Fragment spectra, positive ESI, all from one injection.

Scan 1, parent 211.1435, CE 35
* 70.065/3
* 81.044/4
* 82.052/7
* 95.060/11 <C5H7N2+>
* 96.068/7
* 109.075/12 <C6H9N2+>
* 110.083/20
* 123.091/7 <C7H11N2+ loss of C4H8O2>
* 136.099/3
* 137.107/2
* 151.122/10 <C9H15N2+ loss of C2H4O2>
* 165.138/36 <C10H17N2+ loss of CH2O2>
* 193.133/100 <C11H17N2O+ loss of H2O>
* 211.143/88 <precursor>
Identity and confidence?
C11H19N2O2+; most likely C11H18N2O2 as [M+H]+. No structure assigned. (p = 0.99). Retention 221 s.

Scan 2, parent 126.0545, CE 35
* 53.038/11 <C4H5+ loss of C2H3NO2>
* 54.034/4 <C3H4N+ loss of C3H4O2>
* 55.018/3 <C3H3O+ loss of C3H5NO>
* 55.054/2 <C4H7+ loss of C2HNO2>
* 56.049/10 <C3H6N+ loss of C3H2O2>
* 57.033/2 <C3H5O+ loss of C3H3NO>
* 63.957/1
* 68.049/1 <C4H6N+ loss of C2H2O2>
* 68.997/3 <C3HO2+ loss of C3H7N>
* 70.065/5 <C4H8N+ loss of C2O2>
* 71.012/9 <C3H3O2+ loss of C3H5N>
* 80.049/6 <C5H6N+ loss of CH2O2>
* 81.033/7 <C5H5O+ loss of CH3NO>
* 84.959/1
* 85.076/6
* 98.060/2 <C5H8NO+ loss of CO>
* 108.044/4 <C6H6NO+ loss of H2O>
* 109.028/3 <C6H5O2+ loss of NH3>
* 126.054/100 <precursor>
What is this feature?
C6H8NO2+; most likely C6H7NO2 as [M+H]+. No structure assigned. (p = 0.99). Retention 222 s.
Possible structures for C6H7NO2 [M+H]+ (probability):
  2-methyl-4H-1,4-oxazepin-5-one, CC1=CNC(=O)C=CO1 (0.06)
  Cc1occc(=O)c1N (in silico) (0.04)
  Cc1c(N)occc1=O (in silico) (0.03)
  something else (0.87)

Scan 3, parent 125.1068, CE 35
* 50.031/3
* 50.032/4
* 53.897/3
* 55.054/3 <C4H7+ loss of C3H6N2>
* 55.971/5
* 56.049/4 <C3H6N+ loss of C4H7N>
* 63.035/4
* 63.090/3
* 65.038/3 <C5H5+ loss of C2H8N2>
* 67.054/31 <C5H7+ loss of C2H6N2>
* 70.065/7 <C4H8N+ loss of C3H5N>
* 82.065/3 <C5H8N+ loss of C2H5N>
* 84.080/7 <C5H10N+ loss of C2H3N>
* 89.920/3
* 94.065/20 <C6H8N+ loss of CH5N>
* 95.049/4
* 96.080/4 <C6H10N+ loss of CH3N>
* 98.096/6 <C6H12N+ loss of HCN>
* 108.080/12 <C7H10N+ loss of NH3>
* 110.031/4
* 110.035/3
* 110.083/5
* 125.107/100 <precursor>
Annotation?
Ion formula C7H13N2+; adduct and structure open. (p = 1.00). Retention 222 s.

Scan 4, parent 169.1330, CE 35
* 70.065/8 <C4H8N+ loss of C5H9NO>
* 77.096/4
* 112.074/6
* 112.083/4
* 124.111/4 <C8H14N+ loss of CH3NO>
* 152.106/9 <C9H14NO+ loss of NH3>
* 156.182/4
* 169.133/100 <precursor>
Which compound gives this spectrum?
Ion formula C9H17N2O+; adduct and structure open. (p = 0.96). Retention 223 s.
Possible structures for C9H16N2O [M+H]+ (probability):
  2,2,5,5-tetramethyl-2,5-dihydro-1H-pyrrole-3-carboxamide, CC1(C)C=C(C(N)=O)C(C)(C)N1 (0.11)
  something else (0.89)

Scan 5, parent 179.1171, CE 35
* 97.005/3
* 106.999/4
* 122.857/4
* 126.022/4
* 136.021/5
* 136.063/3 <C7H8N2O+•>
* 151.086/3 <C8H11N2O+ loss of C2H4>
* 151.122/4 <C9H15N2+ loss of CO>
* 161.107/4 <C10H13N2+ loss of H2O>
* 163.086/5 <C9H11N2O+ loss of CH4>
* 164.094/18 <C9H12N2O+•>
* 179.117/100 <precursor>
Which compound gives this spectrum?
Ion formula C10H15N2O+; adduct and structure open. (p = 0.93). Retention 224 s.

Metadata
Source: Homo sapiens
Mass spectrometer: Obitrap ID-X Tribrid
Material: tibial bone
Clinical group: deceased body donor
Method: HILIC, positive ESI, metabolomics
Time: 219 days post-mortem
Decomposition stage: Skeletonised
Data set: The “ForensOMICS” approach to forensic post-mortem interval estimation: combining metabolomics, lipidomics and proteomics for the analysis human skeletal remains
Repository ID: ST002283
